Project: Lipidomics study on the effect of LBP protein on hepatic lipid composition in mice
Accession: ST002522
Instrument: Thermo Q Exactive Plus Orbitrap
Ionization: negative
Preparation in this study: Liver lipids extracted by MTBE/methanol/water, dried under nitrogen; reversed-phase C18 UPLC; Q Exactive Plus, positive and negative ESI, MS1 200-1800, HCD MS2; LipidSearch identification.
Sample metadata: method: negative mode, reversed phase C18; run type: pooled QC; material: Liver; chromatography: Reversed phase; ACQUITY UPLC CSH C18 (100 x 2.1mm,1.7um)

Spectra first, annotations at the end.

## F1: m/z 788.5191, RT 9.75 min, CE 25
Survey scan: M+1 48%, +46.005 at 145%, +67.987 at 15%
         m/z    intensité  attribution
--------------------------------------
    327.2303         1.00  C22H31O2-
    281.2465         0.81  C18H33O2-
    283.2379         0.37
    788.5227         0.37 C45H75NO8P- (precursor)
    253.2144         0.20  C16H29O2-
    279.2306         0.19  C18H31O2-
    478.2907         0.15 C23H45NO7P-
    728.5445         0.14
    280.2347         0.11
    229.1945         0.07    C17H25-
## F2: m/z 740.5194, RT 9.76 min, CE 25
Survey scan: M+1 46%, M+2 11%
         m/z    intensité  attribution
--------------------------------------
    279.2307         1.00  C18H31O2-
    281.2462         0.34  C18H33O2-
    740.5200         0.17 C41H75NO8P- (precursor)
## F3: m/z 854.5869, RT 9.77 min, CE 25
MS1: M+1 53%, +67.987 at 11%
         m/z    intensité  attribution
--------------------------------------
    305.2461         1.00  C20H33O2-
    794.5648         0.48 C45H81NO8P- (C2H4O2 lost)
    281.2464         0.34  C18H33O2-
    331.2618         0.09  C22H35O2-
    279.2307         0.09  C18H31O2-
    255.2305         0.08  C16H31O2-
    506.3202         0.06 C25H49NO7P-
## F4: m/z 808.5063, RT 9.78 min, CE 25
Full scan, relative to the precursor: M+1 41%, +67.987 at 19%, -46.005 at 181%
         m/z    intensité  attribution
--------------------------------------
    279.2308         1.00  C18H31O2-
    740.5195         0.49 C41H75NO8P- (CHNaO2 lost)
    281.2464         0.32  C18H33O2-
    305.2455         0.08  C20H33O2-
    478.2904         0.05 C23H45NO7P-
    808.5090         0.04 C42H76NNaO10P- (precursor)
## F5: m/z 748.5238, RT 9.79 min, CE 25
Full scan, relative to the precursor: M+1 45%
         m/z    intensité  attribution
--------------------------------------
    327.2304         1.00  C22H31O2-
    748.5236         0.49 C43H75NO7P- (precursor)
    283.2408         0.40    C21H31-
    438.2950         0.32 C21H45NO6P-
    420.2830         0.08
    329.2453         0.06  C22H33O2-
    229.1948         0.05    C17H25-
## F6: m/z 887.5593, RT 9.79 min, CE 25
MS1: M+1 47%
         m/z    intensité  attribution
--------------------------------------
    887.5592         1.00 C47H84O13P- (precursor)
    305.2461         0.31  C20H33O2-
    283.2619         0.27  C18H35O2-
    241.0097         0.25  C6H10O8P-
    419.2532         0.14 C21H40O6P-
    581.3050         0.12 C27H50O11P-
    152.9938         0.08   C3H6O5P-
    222.9991         0.05   C6H8O7P-
    297.0348         0.03
    599.3143         0.03 C27H52O12P-
## F7: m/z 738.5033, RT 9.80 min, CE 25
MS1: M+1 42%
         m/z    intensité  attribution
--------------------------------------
    303.2304         1.00  C20H31O2-
    255.2308         0.41  C16H31O2-
    738.5034         0.21 C41H73NO8P- (precursor)
    452.2742         0.08 C21H43NO7P-
    259.2416         0.06    C19H31-
## F8: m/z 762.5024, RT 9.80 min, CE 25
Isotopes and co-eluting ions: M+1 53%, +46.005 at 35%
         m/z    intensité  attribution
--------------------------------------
    327.2305         1.00  C22H31O2-
    255.2308         0.86  C16H31O2-
    762.5072         0.46 C43H73NO8P- (precursor)
    283.2408         0.42    C21H31-
    452.2763         0.17 C28H38NO4-
    253.2152         0.14  C16H29O2-
    229.1938         0.07    C17H25-
    281.2459         0.07  C18H33O2-
    702.5392         0.07
    140.0101         0.07  C2H7NO4P-

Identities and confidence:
F1 (788.5191): C45H75NO8P-; most likely C45H76NO8P as [M-H]-. No structure assigned.
F2 (740.5194): phosphatidylethanolamine; PE 18:1_18:2; C41H76NO8P; [M-H]-. May be an in-source fragment of F4.
F3 (854.5869): PC 18:1_20:3, C46H84NO8P, [M+HCOO]-; phosphatidylcholine by its class-specific fragments.
F4 (808.5063): Composition C42H76NNaO10P-; not identified further. This ion alone may not settle the call.
F5 (748.5238): C43H75NO7P-; most likely C43H76NO7P as [M-H]-. No structure assigned.
F6 (887.5593): PI 18:0_20:3, C47H85O13P, [M-H]-; phosphatidylinositol by its class-specific fragments.
F7 (738.5033): [M-H]- of PE 16:0_20:4, C41H74NO8P (rule-based lipid annotation).
F8 (762.5024): phosphatidylethanolamine; PE 16:0_22:6; C43H74NO8P; [M-H]-.
